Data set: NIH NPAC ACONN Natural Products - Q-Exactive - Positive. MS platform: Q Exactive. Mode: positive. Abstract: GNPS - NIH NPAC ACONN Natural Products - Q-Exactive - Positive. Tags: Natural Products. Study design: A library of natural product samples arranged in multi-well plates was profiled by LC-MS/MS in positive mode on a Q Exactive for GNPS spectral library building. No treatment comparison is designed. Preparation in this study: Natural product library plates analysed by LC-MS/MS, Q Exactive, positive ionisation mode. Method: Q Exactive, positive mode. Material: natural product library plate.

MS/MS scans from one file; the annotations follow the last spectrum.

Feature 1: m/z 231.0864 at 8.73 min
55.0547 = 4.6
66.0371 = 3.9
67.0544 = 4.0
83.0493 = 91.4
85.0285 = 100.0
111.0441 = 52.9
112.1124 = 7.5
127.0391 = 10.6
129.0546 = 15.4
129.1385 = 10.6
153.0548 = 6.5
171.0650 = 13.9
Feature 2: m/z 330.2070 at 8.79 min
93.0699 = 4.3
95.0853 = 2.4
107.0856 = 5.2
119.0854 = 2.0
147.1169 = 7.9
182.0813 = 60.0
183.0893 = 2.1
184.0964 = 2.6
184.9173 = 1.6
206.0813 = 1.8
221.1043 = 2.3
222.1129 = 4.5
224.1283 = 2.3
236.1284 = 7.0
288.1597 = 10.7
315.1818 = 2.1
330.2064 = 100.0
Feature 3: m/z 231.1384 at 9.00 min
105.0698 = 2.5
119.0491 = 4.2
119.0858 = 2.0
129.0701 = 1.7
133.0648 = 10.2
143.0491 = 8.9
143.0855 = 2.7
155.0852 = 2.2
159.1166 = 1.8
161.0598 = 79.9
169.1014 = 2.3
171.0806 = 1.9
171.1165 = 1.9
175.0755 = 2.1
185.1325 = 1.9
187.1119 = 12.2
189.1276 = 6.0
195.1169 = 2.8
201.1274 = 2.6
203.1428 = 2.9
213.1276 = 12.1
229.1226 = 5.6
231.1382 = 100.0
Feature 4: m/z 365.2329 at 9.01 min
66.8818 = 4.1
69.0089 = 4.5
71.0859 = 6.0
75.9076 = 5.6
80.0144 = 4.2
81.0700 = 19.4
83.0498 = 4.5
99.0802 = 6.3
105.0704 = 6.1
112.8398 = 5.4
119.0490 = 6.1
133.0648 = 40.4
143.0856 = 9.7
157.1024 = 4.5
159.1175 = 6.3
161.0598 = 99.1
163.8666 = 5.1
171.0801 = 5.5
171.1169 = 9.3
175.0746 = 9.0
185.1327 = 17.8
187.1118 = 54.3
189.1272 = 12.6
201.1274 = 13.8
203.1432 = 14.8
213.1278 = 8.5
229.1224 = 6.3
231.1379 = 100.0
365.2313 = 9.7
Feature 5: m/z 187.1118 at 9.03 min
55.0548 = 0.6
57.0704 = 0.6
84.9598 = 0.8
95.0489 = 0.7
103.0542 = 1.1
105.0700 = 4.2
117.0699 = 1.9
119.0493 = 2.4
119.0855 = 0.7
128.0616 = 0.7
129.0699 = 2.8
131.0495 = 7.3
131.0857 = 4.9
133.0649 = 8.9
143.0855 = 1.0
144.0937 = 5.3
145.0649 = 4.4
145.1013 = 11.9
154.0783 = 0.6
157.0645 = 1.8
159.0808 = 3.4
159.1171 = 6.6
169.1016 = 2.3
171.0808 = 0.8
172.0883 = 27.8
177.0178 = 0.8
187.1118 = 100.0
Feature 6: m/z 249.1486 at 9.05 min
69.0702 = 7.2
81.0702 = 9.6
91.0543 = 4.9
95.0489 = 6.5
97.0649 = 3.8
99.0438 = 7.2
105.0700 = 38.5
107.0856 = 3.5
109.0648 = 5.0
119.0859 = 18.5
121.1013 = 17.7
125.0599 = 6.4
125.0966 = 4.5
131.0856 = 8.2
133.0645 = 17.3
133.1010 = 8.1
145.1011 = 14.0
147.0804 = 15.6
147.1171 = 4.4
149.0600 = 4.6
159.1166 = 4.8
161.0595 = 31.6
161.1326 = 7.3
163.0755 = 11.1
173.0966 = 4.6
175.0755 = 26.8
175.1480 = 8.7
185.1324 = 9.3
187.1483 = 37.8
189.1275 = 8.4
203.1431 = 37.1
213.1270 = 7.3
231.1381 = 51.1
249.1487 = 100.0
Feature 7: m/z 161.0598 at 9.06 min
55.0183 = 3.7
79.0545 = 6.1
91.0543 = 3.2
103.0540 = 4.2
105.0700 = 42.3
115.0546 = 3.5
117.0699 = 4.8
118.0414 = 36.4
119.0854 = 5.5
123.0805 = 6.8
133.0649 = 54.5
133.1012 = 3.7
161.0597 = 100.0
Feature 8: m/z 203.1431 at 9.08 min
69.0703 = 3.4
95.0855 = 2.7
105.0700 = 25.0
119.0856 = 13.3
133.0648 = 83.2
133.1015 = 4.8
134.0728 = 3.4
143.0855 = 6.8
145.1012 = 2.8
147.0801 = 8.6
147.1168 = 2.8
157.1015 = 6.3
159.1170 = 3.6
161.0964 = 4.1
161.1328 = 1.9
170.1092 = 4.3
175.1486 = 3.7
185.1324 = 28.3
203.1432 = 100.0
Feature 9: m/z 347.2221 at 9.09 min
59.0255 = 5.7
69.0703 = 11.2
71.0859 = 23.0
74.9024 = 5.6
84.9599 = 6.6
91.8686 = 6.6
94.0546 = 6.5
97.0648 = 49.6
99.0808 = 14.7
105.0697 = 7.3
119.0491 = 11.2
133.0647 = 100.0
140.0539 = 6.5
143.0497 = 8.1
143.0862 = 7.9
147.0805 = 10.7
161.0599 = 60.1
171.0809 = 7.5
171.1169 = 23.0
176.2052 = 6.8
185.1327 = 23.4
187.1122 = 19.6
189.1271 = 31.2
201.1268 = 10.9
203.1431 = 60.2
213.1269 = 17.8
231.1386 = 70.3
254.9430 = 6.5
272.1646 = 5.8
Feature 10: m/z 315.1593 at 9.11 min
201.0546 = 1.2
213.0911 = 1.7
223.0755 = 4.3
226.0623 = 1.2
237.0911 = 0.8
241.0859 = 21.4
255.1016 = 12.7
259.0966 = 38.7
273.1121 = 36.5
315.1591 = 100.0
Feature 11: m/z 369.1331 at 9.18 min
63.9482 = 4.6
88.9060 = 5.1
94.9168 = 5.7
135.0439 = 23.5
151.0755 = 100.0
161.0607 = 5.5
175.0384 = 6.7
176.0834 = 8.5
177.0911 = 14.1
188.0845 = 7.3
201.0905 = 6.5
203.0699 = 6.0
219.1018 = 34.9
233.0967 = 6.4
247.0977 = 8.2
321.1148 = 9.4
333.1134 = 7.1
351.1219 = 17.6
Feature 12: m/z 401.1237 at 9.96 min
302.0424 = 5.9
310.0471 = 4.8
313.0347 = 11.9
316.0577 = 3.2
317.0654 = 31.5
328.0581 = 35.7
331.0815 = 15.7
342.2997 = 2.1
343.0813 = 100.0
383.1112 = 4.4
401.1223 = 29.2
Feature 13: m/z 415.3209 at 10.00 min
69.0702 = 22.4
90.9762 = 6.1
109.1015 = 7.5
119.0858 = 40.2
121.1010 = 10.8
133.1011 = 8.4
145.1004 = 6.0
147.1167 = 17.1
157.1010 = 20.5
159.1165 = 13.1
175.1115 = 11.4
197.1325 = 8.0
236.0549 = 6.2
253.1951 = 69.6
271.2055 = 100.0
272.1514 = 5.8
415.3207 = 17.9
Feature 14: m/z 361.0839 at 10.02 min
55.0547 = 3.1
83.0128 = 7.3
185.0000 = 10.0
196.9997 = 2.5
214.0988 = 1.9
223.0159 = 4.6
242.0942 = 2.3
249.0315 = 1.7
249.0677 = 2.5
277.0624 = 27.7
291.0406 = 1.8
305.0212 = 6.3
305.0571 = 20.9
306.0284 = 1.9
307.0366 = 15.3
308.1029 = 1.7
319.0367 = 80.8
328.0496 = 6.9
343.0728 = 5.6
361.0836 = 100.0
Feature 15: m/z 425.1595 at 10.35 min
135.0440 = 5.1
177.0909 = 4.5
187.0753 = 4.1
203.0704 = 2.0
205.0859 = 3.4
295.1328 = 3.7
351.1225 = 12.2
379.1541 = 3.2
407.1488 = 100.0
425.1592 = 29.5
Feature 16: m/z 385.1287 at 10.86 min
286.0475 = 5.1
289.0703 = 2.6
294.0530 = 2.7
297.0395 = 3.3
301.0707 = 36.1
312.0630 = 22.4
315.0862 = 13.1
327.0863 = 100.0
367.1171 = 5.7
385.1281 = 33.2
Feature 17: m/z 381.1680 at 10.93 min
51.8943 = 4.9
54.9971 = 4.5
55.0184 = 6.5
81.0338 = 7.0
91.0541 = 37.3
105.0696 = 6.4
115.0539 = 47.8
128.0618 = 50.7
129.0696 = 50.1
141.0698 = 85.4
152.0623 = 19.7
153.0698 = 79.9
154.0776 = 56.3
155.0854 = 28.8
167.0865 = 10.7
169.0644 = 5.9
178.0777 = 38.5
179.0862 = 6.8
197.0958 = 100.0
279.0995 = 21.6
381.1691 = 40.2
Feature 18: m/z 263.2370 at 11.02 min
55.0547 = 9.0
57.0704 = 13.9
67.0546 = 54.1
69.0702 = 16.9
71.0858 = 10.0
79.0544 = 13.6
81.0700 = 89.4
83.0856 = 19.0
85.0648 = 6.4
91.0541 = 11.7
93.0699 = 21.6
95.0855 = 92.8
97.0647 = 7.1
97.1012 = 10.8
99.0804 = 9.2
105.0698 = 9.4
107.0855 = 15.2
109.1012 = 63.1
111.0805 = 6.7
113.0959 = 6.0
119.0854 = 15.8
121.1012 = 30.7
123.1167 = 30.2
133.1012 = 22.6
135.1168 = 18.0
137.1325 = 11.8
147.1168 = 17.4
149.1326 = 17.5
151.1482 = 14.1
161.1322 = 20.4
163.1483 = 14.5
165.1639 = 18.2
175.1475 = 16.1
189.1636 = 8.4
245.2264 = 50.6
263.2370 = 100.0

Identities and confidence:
1 (231.0864): Ion formula C10H15O6+; adduct and structure open.
Annotated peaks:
  m/z 171.0650 C8H11O4+ (C2H4O2 lost)
  m/z 153.0548 C8H9O3+ (C2H6O3 lost)
  m/z 129.0546 C6H9O3+
  m/z 127.0391 C6H7O3+
  m/z 111.0441 C6H7O2+
  m/z 85.0285 C4H5O2+
  m/z 83.0493 C5H7O+
  m/z 67.0544 C5H7+
  m/z 55.0547 C4H7+
2 (330.2070): Tentative composition C20H28NO3+. Estimated probability 0.75.
Annotated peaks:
  m/z 330.2064 C20H28NO3+ (precursor)
  m/z 288.1597 C17H22NO3+ (C3H6 lost)
  m/z 236.1284 C13H18NO3+ (C7H10 lost)
  m/z 222.1129 C12H16NO3+
  m/z 184.0964 C9H14NO3+
  m/z 182.0813 C9H12NO3+
  m/z 147.1169 C11H15+
  m/z 107.0856 C8H11+
  m/z 93.0699 C7H9+
3 (231.1384): Ion formula C15H19O2+; adduct and structure open. Possibly an in-source product of 4.
Annotated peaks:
  m/z 231.1382 C15H19O2+ (precursor)
  m/z 213.1276 C15H17O+ (H2O lost)
  m/z 189.1276 C13H17O+ (C2H2O lost)
  m/z 187.1119 C13H15O+ (C2H4O lost)
  m/z 161.0598 C10H9O2+ (C5H10 lost)
  m/z 143.0491 C10H7O+ (C5H12O lost)
  m/z 133.0648 C9H9O+ (C6H10O lost)
  m/z 119.0491 C8H7O+
4 (365.2329): Ion formula C21H33O5+; adduct and structure open. Likely class: Naphthofurans. Estimated probability 0.99.
Annotated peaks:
  m/z 365.2313 C21H33O5+ (precursor)
  m/z 231.1379 C15H19O2+
  m/z 203.1432 C14H19O+
  m/z 201.1274 C14H17O+
  m/z 189.1272 C13H17O+
  m/z 187.1118 C13H15O+
  m/z 185.1327 C14H17+
  m/z 175.0746 C11H11O2+
  m/z 171.1169 C13H15+
  m/z 171.0801 C12H11O+
  m/z 161.0598 C10H9O2+
  m/z 159.1175 C12H15+
  m/z 143.0856 C11H11+
  m/z 133.0648 C9H9O+
  m/z 119.0490 C8H7O+
  m/z 105.0704 C8H9+
  m/z 99.0802 C6H11O+
  m/z 83.0498 C5H7O+
  m/z 81.0700 C6H9+
  m/z 71.0859 C5H11+
Ranked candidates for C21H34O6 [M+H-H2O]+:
  30% CCCCCC(=O)OC1C=C2COC(O)C2(O)C2(C)C(O)CCC(C)(C)C12
  70% other
5 (187.1118): Ion formula C13H15O+; adduct and structure open. Estimated probability 0.99. May be an in-source fragment of 4.
Annotated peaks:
  m/z 187.1118 C13H15O+ (precursor)
  m/z 172.0883 C12H12O+•
  m/z 169.1016 C13H13+ (H2O lost)
  m/z 159.1171 C12H15+ (CO lost)
  m/z 159.0808 C11H11O+ (C2H4 lost)
  m/z 157.0645 C11H9O+ (C2H6 lost)
  m/z 145.1013 C11H13+ (C2H2O lost)
  m/z 145.0649 C10H9O+ (C3H6 lost)
  m/z 144.0937 C11H12+•
  m/z 133.0649 C9H9O+ (C4H6 lost)
  m/z 131.0857 C10H11+ (C3H4O lost)
  m/z 131.0495 C9H7O+ (C4H8 lost)
  m/z 129.0699 C10H9+ (C3H6O lost)
  m/z 119.0493 C8H7O+ (C5H8 lost)
  m/z 117.0699 C9H9+ (C4H6O lost)
  m/z 105.0700 C8H9+ (C5H6O lost)
6 (249.1486): Ion formula C15H21O3+; adduct and structure open.
Annotated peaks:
  m/z 249.1487 C15H21O3+ (precursor)
  m/z 231.1381 C15H19O2+ (H2O lost)
  m/z 213.1270 C15H17O+ (2 H2O lost)
  m/z 203.1431 C14H19O+ (CH2O2 lost)
  m/z 189.1275 C13H17O+ (C2H4O2 lost)
  m/z 187.1483 C14H19+ (CH2O3 lost)
  m/z 185.1324 C14H17+ (CH2O2 + H2O lost)
  m/z 175.1480 C13H19+ (C2H2O3 lost)
  m/z 175.0755 C11H11O2+ (C4H10O lost)
  m/z 173.0966 C12H13O+ (C3H8O2 lost)
  m/z 163.0755 C10H11O2+ (C5H10O lost)
  m/z 161.1326 C12H17+ (C3H4O3 lost)
  m/z 161.0595 C10H9O2+ (C5H12O lost)
  m/z 159.1166 C12H15+ (C3H6O3 lost)
  m/z 149.0600 C9H9O2+
  m/z 147.1171 C11H15+
  m/z 147.0804 C10H11O+
  m/z 145.1011 C11H13+
  m/z 133.1010 C10H13+
  m/z 133.0645 C9H9O+
  m/z 131.0856 C10H11+
  m/z 125.0966 C8H13O+
  m/z 125.0599 C7H9O2+
  m/z 121.1013 C9H13+
  m/z 119.0859 C9H11+
  m/z 109.0648 C7H9O+
  m/z 107.0856 C8H11+
  m/z 105.0700 C8H9+
  m/z 99.0438 C5H7O2+
  m/z 97.0649 C6H9O+
  m/z 95.0489 C6H7O+
  m/z 91.0543 C7H7+
  m/z 81.0702 C6H9+
  m/z 69.0702 C5H9+
7 (161.0598): Ion formula C10H9O2+; adduct and structure open. May be an in-source fragment of 3.
Annotated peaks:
  m/z 161.0597 C10H9O2+ (precursor)
  m/z 133.0649 C9H9O+ (CO lost)
  m/z 118.0414 C8H6O+•
  m/z 117.0699 C9H9+ (CO2 lost)
  m/z 115.0546 C9H7+ (CH2O2 lost)
  m/z 105.0700 C8H9+ (C2O2 lost)
  m/z 103.0540 C8H7+ (C2H2O2 lost)
  m/z 91.0543 C7H7+ (C3H2O2 lost)
  m/z 79.0545 C6H7+ (C4H2O2 lost)
  m/z 55.0183 C3H3O+
8 (203.1431): Level 3: related to the [M+H]+ ion of Cashmeran, CC1C(C)(C)C2=C(C(=O)CCC2)C1(C)C, with -H4 (-4.0313 Da). Likely C14H18O, observed as [M+H]+. Reads as four fewer hydrogens (two more double bonds or rings). The link is tentative. Possibly an in-source product of 6.
Annotated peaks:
  m/z 203.1432 C14H19O+ (precursor)
  m/z 185.1324 C14H17+ (H2O lost)
  m/z 161.1328 C12H17+ (C2H2O lost)
  m/z 161.0964 C11H13O+ (C3H6 lost)
  m/z 157.1015 C12H13+ (C2H6O lost)
  m/z 147.1168 C11H15+ (C3H4O lost)
  m/z 147.0801 C10H11O+ (C4H8 lost)
  m/z 145.1012 C11H13+ (C3H6O lost)
  m/z 143.0855 C11H11+ (C3H8O lost)
  m/z 133.1015 C10H13+ (C4H6O lost)
  m/z 133.0648 C9H9O+ (C5H10 lost)
  m/z 119.0856 C9H11+ (C5H8O lost)
  m/z 105.0700 C8H9+ (C6H10O lost)
  m/z 95.0855 C7H11+
9 (347.2221): Ion formula C21H31O4+; adduct and structure open. Estimated probability 1.00.
Annotated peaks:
  m/z 231.1386 C15H19O2+
  m/z 213.1269 C15H17O+
  m/z 203.1431 C14H19O+
  m/z 201.1268 C14H17O+
  m/z 189.1271 C13H17O+
  m/z 187.1122 C13H15O+
  m/z 185.1327 C14H17+
  m/z 171.1169 C13H15+
  m/z 171.0809 C12H11O+
  m/z 161.0599 C10H9O2+
  m/z 147.0805 C10H11O+
  m/z 143.0862 C11H11+
  m/z 143.0497 C10H7O+
  m/z 133.0647 C9H9O+
  m/z 119.0491 C8H7O+
  m/z 105.0697 C8H9+
  m/z 99.0808 C6H11O+
  m/z 97.0648 C6H9O+
  m/z 71.0859 C5H11+
  m/z 69.0703 C5H9+
10 (315.1593): C19H22O4, seen as [M+H]+. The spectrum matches 6-(1,1-dimethylallyl)-2-(1-hydroxy-1-methylethyl)-2,3-dihydro-7h-furo[3,2-g]chromen-7-one, CC(C)(C=C)c1cc2cc3c(cc2oc1=O)OC(C(C)(C)O)C3 (MSI level 2).
Annotated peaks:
  m/z 315.1591 C19H23O4+ (precursor)
  m/z 273.1121 C16H17O4+ (C3H6 lost)
  m/z 259.0966 C15H15O4+ (C4H8 lost)
  m/z 255.1016 C16H15O3+ from *C1Cc2cc3cc(C(C)(C)C=C)c(=O)oc3cc2O1
  m/z 241.0859 C15H13O3+ (C4H10O lost)
  m/z 213.0911 C14H13O2+
  m/z 201.0546 C12H9O3+
11 (369.1331): Ion formula C21H21O6+; adduct and structure open.
Annotated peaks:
  m/z 351.1219 C21H19O5+ (H2O lost)
  m/z 233.0967 C17H13O+
  m/z 219.1018 C13H15O3+
  m/z 203.0699 C12H11O3+
  m/z 201.0905 C13H13O2+
  m/z 177.0911 C11H13O2+
  m/z 175.0384 C10H7O3+
  m/z 151.0755 C9H11O2+
  m/z 135.0439 C8H7O2+
12 (401.1237): Ion C21H21O8+, likely [M+H]+ of C21H20O8; structure open. Estimated probability 0.95.
Annotated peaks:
  m/z 401.1223 C21H21O8+ (precursor)
  m/z 383.1112 C21H19O7+ (H2O lost)
  m/z 343.0813 C18H15O7+ (C3H6O lost)
  m/z 331.0815 C17H15O7+ (C4H6O lost)
  m/z 328.0581 C17H12O7+•
  m/z 317.0654 C16H13O7+ (C5H8O lost)
  m/z 313.0347 C16H9O7+ (C5H12O lost)
Ranked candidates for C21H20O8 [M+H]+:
  27% COc1c2c(c(O)c3c(=O)c4c(OC)c(O)ccc4oc13)C1CCCC(C)(O2)O1
  4% COc1ccc(O)c2c(=O)c3c(O)c4c(c(OC)c3oc12)OC1(C)CCCC4O1 (in silico)
  69% other
13 (415.3209): [M+H]+ of diosgenin (C27H42O3); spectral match. CC1CCC2(OC1)OC1CC3C4CC=C5CC(O)CCC5(C)C4CCC3(C)C1C2C. (Lipids and lipid-like molecules / Prenol lipids).
Annotated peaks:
  m/z 415.3207 C27H43O3+ (precursor)
  m/z 271.2055 C19H27O+
  m/z 253.1951 C19H25+
  m/z 197.1325 C15H17+
  m/z 175.1115 C12H15O+
  m/z 159.1165 C12H15+
  m/z 157.1010 C12H13+
  m/z 147.1167 C11H15+
  m/z 145.1004 C11H13+
  m/z 133.1011 C10H13+
  m/z 121.1010 C9H13+
  m/z 109.1015 C8H13+
  m/z 69.0702 C5H9+
14 (361.0839): C19H17ClO5, [M+H]+: 2-Chlorounguinol or an isomer (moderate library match). CC=C(C)c1cc(O)c(C)c2c1Oc1cc(O)c(Cl)c(C)c1C(=O)O2.
Annotated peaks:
  m/z 361.0836 C19H18ClO5+ (precursor)
  m/z 343.0728 C19H16ClO4+ (H2O lost)
  m/z 319.0367 C16H12ClO5+ (C3H6 lost)
  m/z 307.0366 C15H12ClO5+ (C4H6 lost)
  m/z 305.0571 C16H14ClO4+ (C3H4O lost)
  m/z 305.0212 C15H10ClO5+ (C4H8 lost)
  m/z 277.0624 C15H14ClO3+ (C4H4O2 lost)
  m/z 249.0677 C14H14ClO2+
  m/z 249.0315 C13H10ClO3+
  m/z 223.0159 C11H8ClO3+
  m/z 185.0000 C8H6ClO3+
  m/z 83.0128 C4H3O2+
15 (425.1595): Ion formula C24H25O7+; adduct and structure open.
Annotated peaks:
  m/z 425.1592 C24H25O7+ (precursor)
  m/z 407.1488 C24H23O6+ (H2O lost)
  m/z 351.1225 C21H19O5+ (C3H6O2 lost)
  m/z 187.0753 C12H11O2+
  m/z 177.0909 C11H13O2+
  m/z 135.0440 C8H7O2+
16 (385.1287): C21H20O7, [M+H]+: COc1c2c(c(O)c3c(=O)c4c(OC)cccc4oc13)C1CCCC(C)(O2)O1 or an isomer (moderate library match). Class: Organoheterocyclic compounds > Benzopyrans.
Annotated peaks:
  m/z 385.1281 C21H21O7+ (precursor)
  m/z 367.1171 C21H19O6+ (H2O lost)
  m/z 327.0863 C18H15O6+ (C3H6O lost)
  m/z 315.0862 C17H15O6+ (C4H6O lost)
  m/z 312.0630 C17H12O6+•
  m/z 301.0707 C16H13O6+ (C5H8O lost)
  m/z 289.0703 C15H13O6+ (C6H8O lost)
17 (381.1680): Ion C21H26NaO5+, likely [M+Na]+ of C21H26O5; structure open. Likely class: Fatty Acyls.
Annotated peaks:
  m/z 381.1691 C21H26NaO5+ (precursor)
  m/z 279.0995 C16H16NaO3+
  m/z 197.0958 C14H13O+
  m/z 179.0862 C14H11+
  m/z 178.0777 C14H10+•
  m/z 169.0644 C12H9O+
  m/z 155.0854 C12H11+
  m/z 154.0776 C12H10+•
  m/z 153.0698 C12H9+
  m/z 152.0623 C12H8+•
  m/z 141.0698 C11H9+
  m/z 129.0696 C10H9+
  m/z 128.0618 C10H8+•
  m/z 115.0539 C9H7+
  m/z 105.0696 C8H9+
  m/z 91.0541 C7H7+
  m/z 81.0338 C5H5O+
  m/z 55.0184 C3H3O+
18 (263.2370): Ion formula C18H31O+; adduct and structure open. Likely class: Fatty Acyls. Estimated probability 1.00.
Annotated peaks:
  m/z 263.2370 C18H31O+ (precursor)
  m/z 245.2264 C18H29+ (H2O lost)
  m/z 189.1636 C14H21+ (C4H10O lost)
  m/z 175.1475 C13H19+ (C5H12O lost)
  m/z 165.1639 C12H21+ (C6H10O lost)
  m/z 163.1483 C12H19+
  m/z 161.1322 C12H17+
  m/z 151.1482 C11H19+
  m/z 149.1326 C11H17+
  m/z 147.1168 C11H15+
  m/z 137.1325 C10H17+
  m/z 135.1168 C10H15+
  m/z 133.1012 C10H13+
  m/z 123.1167 C9H15+
  m/z 121.1012 C9H13+
  m/z 119.0854 C9H11+
  m/z 113.0959 C7H13O+
  m/z 111.0805 C7H11O+
  m/z 109.1012 C8H13+
  m/z 107.0855 C8H11+
  m/z 105.0698 C8H9+
  m/z 99.0804 C6H11O+
  m/z 97.1012 C7H13+
  m/z 97.0647 C6H9O+
  m/z 95.0855 C7H11+
  m/z 93.0699 C7H9+
  m/z 91.0541 C7H7+
  m/z 85.0648 C5H9O+
  m/z 83.0856 C6H11+
  m/z 81.0700 C6H9+
  m/z 79.0544 C6H7+
  m/z 71.0858 C5H11+
  m/z 69.0702 C5H9+
  m/z 67.0546 C5H7+
  m/z 57.0704 C4H9+
  m/z 55.0547 C4H7+
